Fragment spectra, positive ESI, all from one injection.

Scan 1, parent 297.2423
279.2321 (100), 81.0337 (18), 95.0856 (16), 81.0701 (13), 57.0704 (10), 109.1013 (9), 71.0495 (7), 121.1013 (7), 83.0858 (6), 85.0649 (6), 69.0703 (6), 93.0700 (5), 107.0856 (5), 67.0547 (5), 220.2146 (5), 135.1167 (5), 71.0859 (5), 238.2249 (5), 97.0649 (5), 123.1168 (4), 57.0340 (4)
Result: The ion is C18H33O3+. (p = 0.99). Eluted at 659 s.
Fragment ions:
279.2321: C18H31O2+ loss of H2O
135.1167: C10H15+
123.1168: C9H15+
121.1013: C9H13+
109.1013: C8H13+
107.0856: C8H11+
97.0649: C6H9O+
95.0856: C7H11+
93.0700: C7H9+
85.0649: C5H9O+
83.0858: C6H11+
81.0701: C6H9+
81.0337: C5H5O+
71.0859: C5H11+
71.0495: C4H7O+
69.0703: C5H9+
67.0547: C5H7+
57.0704: C4H9+
57.0340: C3H5O+

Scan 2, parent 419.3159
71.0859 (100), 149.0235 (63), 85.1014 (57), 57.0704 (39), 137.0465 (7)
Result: Level 4: C26H42O4 | [M+H]+. Eluted at 658 s.
Fragment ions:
149.0235: C8H5O3+
85.1014: C6H13+
71.0859: C5H11+
57.0704: C4H9+

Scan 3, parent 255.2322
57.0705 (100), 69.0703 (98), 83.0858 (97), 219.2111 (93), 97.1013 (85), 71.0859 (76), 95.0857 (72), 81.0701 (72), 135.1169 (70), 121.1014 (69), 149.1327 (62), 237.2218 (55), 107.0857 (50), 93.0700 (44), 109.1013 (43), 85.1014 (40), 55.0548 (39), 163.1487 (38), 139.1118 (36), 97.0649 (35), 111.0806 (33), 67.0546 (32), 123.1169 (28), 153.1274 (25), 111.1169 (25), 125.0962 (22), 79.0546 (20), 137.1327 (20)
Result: The ion is C16H31O2+. (p = 1.00). Eluted at 653 s.
Fragment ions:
237.2218: C16H29O+ loss of H2O
219.2111: C16H27+ loss of 2 H2O
153.1274: C10H17O+
139.1118: C9H15O+
137.1327: C10H17+
135.1169: C10H15+
125.0962: C8H13O+
123.1169: C9H15+
121.1014: C9H13+
111.1169: C8H15+
111.0806: C7H11O+
109.1013: C8H13+
107.0857: C8H11+
97.1013: C7H13+
97.0649: C6H9O+
95.0857: C7H11+
93.0700: C7H9+
85.1014: C6H13+
83.0858: C6H11+
81.0701: C6H9+
79.0546: C6H7+
71.0859: C5H11+
69.0703: C5H9+
67.0546: C5H7+
57.0705: C4H9+
55.0548: C4H7+

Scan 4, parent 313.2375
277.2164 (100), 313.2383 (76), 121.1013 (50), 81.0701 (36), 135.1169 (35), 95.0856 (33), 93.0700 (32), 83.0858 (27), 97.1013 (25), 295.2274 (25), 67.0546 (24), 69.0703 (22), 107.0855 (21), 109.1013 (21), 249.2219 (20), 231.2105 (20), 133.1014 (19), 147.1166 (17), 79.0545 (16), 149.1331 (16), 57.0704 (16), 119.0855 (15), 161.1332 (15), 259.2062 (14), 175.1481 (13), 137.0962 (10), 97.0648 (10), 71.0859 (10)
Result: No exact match. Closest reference: FA 18:2;O3 ([M+H-H2O]+ 311.2217), shifted by +2.0157 (+H2). That gives C18H33O4+. Likely change: two more hydrogens (a reduced form). Treat the relationship as a lead only. Eluted at 664 s.
Fragment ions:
313.2383: precursor
295.2274: C18H31O3+ loss of H2O
277.2164: C18H29O2+ loss of 2 H2O
259.2062: C18H27O+ loss of 3 H2O
231.2105: C17H27+ loss of CH6O4
161.1332: C12H17+
149.1331: C11H17+
147.1166: C11H15+
137.0962: C9H13O+
135.1169: C10H15+
133.1014: C10H13+
121.1013: C9H13+
119.0855: C9H11+
109.1013: C8H13+
107.0855: C8H11+
97.1013: C7H13+
97.0648: C6H9O+
95.0856: C7H11+
93.0700: C7H9+
83.0858: C6H11+
81.0701: C6H9+
79.0545: C6H7+
71.0859: C5H11+
69.0703: C5H9+
67.0546: C5H7+
57.0704: C4H9+

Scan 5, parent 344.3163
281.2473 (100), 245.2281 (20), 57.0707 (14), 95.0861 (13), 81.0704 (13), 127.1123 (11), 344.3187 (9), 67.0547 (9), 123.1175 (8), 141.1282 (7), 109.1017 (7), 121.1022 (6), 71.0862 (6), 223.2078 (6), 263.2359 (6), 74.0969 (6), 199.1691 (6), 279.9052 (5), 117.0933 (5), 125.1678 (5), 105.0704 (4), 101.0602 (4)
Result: Ion C20H42NO3+, likely [M+NH4]+ of C20H38O3; structure open. (p = 0.91). Eluted at 655 s.
Fragment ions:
344.3187: precursor
281.2473: C18H33O2+ loss of C2H9NO
199.1691: C12H23O2+
141.1282: C9H17O+
127.1123: C8H15O+
123.1175: C9H15+
121.1022: C9H13+
109.1017: C8H13+
105.0704: C8H9+
101.0602: C5H9O2+
95.0861: C7H11+
81.0704: C6H9+
71.0862: C5H11+
67.0547: C5H7+
57.0707: C4H9+

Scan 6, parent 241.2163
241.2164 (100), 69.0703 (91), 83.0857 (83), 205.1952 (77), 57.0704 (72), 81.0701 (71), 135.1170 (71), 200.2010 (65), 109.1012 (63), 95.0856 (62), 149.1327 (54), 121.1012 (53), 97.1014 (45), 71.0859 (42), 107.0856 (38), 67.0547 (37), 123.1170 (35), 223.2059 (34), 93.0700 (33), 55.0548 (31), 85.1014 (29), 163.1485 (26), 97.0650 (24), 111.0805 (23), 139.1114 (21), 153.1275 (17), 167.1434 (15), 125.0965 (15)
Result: The ion is C15H29O2+. (p = 1.00). Eluted at 660 s.
Fragment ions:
241.2164: precursor
223.2059: C15H27O+ loss of H2O
205.1952: C15H25+ loss of 2 H2O
167.1434: C11H19O+ loss of C4H10O
163.1485: C12H19+ loss of C3H10O2
153.1275: C10H17O+ loss of C5H12O
139.1114: C9H15O+
125.0965: C8H13O+
123.1170: C9H15+
121.1012: C9H13+
111.0805: C7H11O+
109.1012: C8H13+
107.0856: C8H11+
97.1014: C7H13+
97.0650: C6H9O+
95.0856: C7H11+
93.0700: C7H9+
85.1014: C6H13+
83.0857: C6H11+
81.0701: C6H9+
71.0859: C5H11+
69.0703: C5H9+
67.0547: C5H7+
57.0704: C4H9+
55.0548: C4H7+

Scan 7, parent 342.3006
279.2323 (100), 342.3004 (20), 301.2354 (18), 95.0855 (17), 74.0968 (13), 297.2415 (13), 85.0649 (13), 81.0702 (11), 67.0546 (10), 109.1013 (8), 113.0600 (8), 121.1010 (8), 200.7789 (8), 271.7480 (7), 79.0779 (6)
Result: Ion formula probably C20H40NO3+. (p = 0.72). Eluted at 662 s.
Fragment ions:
342.3004: precursor
279.2323: C18H31O2+ loss of C2H9NO
121.1010: C9H13+
113.0600: C6H9O2+
109.1013: C8H13+
95.0855: C7H11+
85.0649: C5H9O+
81.0702: C6H9+
67.0546: C5H7+

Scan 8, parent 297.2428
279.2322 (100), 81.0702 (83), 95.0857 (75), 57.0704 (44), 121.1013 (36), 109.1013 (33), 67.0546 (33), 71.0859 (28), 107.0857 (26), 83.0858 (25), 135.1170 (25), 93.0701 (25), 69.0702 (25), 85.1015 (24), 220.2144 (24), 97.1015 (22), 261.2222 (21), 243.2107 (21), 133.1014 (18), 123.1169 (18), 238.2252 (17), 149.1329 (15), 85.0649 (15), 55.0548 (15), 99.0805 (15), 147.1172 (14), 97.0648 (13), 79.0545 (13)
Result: The ion is C18H33O3+. (p = 1.00). Eluted at 653 s.
Fragment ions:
279.2322: C18H31O2+ loss of H2O
261.2222: C18H29O+ loss of 2 H2O
243.2107: C18H27+ loss of 3 H2O
149.1329: C11H17+
147.1172: C11H15+
135.1170: C10H15+
133.1014: C10H13+
123.1169: C9H15+
121.1013: C9H13+
109.1013: C8H13+
107.0857: C8H11+
99.0805: C6H11O+
97.1015: C7H13+
97.0648: C6H9O+
95.0857: C7H11+
93.0701: C7H9+
85.1015: C6H13+
85.0649: C5H9O+
83.0858: C6H11+
81.0702: C6H9+
79.0545: C6H7+
71.0859: C5H11+
69.0702: C5H9+
67.0546: C5H7+
57.0704: C4H9+
55.0548: C4H7+

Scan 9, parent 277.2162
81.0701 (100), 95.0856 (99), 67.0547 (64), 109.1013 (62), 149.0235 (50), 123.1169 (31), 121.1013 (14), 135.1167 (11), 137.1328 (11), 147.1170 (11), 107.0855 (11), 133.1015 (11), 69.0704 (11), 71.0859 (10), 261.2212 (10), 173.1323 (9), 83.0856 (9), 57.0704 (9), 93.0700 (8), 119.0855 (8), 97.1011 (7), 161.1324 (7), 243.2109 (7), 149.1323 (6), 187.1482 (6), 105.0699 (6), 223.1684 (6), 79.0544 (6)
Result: The ion is C18H29O2+. (p = 1.00). Eluted at 654 s.
Fragment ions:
187.1482: C14H19+ loss of C4H10O2
173.1323: C13H17+
161.1324: C12H17+
149.1323: C11H17+
147.1170: C11H15+
137.1328: C10H17+
135.1167: C10H15+
133.1015: C10H13+
123.1169: C9H15+
121.1013: C9H13+
119.0855: C9H11+
109.1013: C8H13+
107.0855: C8H11+
105.0699: C8H9+
97.1011: C7H13+
95.0856: C7H11+
93.0700: C7H9+
83.0856: C6H11+
81.0701: C6H9+
79.0544: C6H7+
71.0859: C5H11+
69.0704: C5H9+
67.0547: C5H7+
57.0704: C4H9+

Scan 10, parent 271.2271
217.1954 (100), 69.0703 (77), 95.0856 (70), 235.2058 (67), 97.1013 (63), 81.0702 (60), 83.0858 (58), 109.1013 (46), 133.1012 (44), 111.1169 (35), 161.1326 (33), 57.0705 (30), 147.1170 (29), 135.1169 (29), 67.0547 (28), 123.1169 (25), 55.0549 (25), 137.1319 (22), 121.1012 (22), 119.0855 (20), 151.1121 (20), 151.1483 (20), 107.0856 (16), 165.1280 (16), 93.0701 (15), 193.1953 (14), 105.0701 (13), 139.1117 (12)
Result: Level 3: related to the [M+H]+ ion of 12-Hydroxy lauric acid, O=C(O)CCCCCCCCCCCO, with +C4H6 (+54.0470 Da). Formula C16H30O3, [M+H]+. The scaffold is a hypothesis. Eluted at 652 s.
Fragment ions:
235.2058: C16H27O+ loss of 2 H2O
217.1954: C16H25+ loss of 3 H2O
193.1953: C14H25+ loss of C2H6O3
151.1483: C11H19+
147.1170: C11H15+
139.1117: C9H15O+
137.1319: C10H17+
135.1169: C10H15+
133.1012: C10H13+
123.1169: C9H15+
121.1012: C9H13+
111.1169: C8H15+
109.1013: C8H13+
107.0856: C8H11+
97.1013: C7H13+
95.0856: C7H11+
93.0701: C7H9+
83.0858: C6H11+
81.0702: C6H9+
69.0703: C5H9+
67.0547: C5H7+
57.0705: C4H9+
55.0549: C4H7+

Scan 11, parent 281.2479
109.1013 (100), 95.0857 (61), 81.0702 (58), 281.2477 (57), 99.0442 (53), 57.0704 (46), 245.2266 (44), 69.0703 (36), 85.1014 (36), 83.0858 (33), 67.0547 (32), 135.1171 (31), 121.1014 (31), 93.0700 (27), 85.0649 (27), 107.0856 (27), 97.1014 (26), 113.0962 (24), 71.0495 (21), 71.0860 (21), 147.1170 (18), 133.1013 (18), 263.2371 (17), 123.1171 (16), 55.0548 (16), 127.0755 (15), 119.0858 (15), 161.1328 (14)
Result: The ion is C18H33O2+. (p = 1.00). Eluted at 648 s.
Fragment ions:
281.2477: precursor
263.2371: C18H31O+ loss of H2O
245.2266: C18H29+ loss of 2 H2O
147.1170: C11H15+
135.1171: C10H15+
133.1013: C10H13+
127.0755: C7H11O2+
123.1171: C9H15+
121.1014: C9H13+
119.0858: C9H11+
113.0962: C7H13O+
109.1013: C8H13+
107.0856: C8H11+
99.0442: C5H7O2+
97.1014: C7H13+
95.0857: C7H11+
93.0700: C7H9+
85.1014: C6H13+
85.0649: C5H9O+
83.0858: C6H11+
81.0702: C6H9+
71.0860: C5H11+
71.0495: C4H7O+
69.0703: C5H9+
67.0547: C5H7+
57.0704: C4H9+
55.0548: C4H7+

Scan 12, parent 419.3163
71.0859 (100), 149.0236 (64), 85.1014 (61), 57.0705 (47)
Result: Ion C26H43O4+; neutral C26H42O4, RDBE 6; structure open. Eluted at 653 s.
Fragment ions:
149.0236: C8H5O3+
85.1014: C6H13+
71.0859: C5H11+
57.0705: C4H9+

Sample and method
Acquired on: Q Exactive
Material: Beef
Extract: methanol-water 4:1
Method: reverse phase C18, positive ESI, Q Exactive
Data set: Burger ingredients common human diet
Repository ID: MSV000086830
